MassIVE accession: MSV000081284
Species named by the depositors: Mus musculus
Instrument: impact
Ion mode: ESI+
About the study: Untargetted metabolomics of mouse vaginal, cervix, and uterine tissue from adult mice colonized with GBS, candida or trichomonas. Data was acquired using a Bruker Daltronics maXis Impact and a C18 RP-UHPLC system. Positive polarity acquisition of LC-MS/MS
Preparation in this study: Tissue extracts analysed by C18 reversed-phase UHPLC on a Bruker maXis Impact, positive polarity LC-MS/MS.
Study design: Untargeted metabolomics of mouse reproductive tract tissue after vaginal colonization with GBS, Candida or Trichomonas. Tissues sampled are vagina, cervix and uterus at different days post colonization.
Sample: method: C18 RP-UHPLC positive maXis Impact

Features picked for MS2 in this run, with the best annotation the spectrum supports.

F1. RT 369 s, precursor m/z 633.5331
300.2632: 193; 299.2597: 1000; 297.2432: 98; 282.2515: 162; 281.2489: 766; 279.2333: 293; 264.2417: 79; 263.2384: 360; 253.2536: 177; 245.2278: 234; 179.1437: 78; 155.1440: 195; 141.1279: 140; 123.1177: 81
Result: The ion is C36H73O8+. Class: Fatty Acyls.
Fragment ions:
123.1177 C9H15+
141.1279 C9H17O+
155.1440 C10H19O+
179.1437 C12H19O+
245.2278 C18H29+
253.2536 C17H33O+
263.2384 C18H31O+
279.2333 C18H31O2+
281.2489 C18H33O2+
297.2432 C18H33O3+
299.2597 C18H35O3+

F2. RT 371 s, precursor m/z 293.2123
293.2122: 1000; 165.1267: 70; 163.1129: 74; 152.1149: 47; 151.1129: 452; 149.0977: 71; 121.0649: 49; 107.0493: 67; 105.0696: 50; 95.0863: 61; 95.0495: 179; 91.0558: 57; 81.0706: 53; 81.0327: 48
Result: The ion is C18H29O3+.
Fragment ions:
81.0706 C6H9+
91.0558 C7H7+
95.0495 C6H7O+
95.0863 C7H11+
105.0696 C8H9+
107.0493 C7H7O+
121.0649 C8H9O+
149.0977 C10H13O+
151.1129 C10H15O+
163.1129 C11H15O+
293.2122 precursor

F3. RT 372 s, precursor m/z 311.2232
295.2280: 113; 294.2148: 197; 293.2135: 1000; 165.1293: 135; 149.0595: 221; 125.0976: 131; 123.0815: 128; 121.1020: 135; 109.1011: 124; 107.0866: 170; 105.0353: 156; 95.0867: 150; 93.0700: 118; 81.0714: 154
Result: Ion formula probably C18H31O4+.
Fragment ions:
81.0714 C6H9+
93.0700 C7H9+
95.0867 C7H11+
107.0866 C8H11+
109.1011 C8H13+
121.1020 C9H13+
123.0815 C8H11O+
125.0976 C8H13O+
149.0595 C9H9O2+
165.1293 C11H17O+
293.2135 C18H29O3+ (loss of H2O)
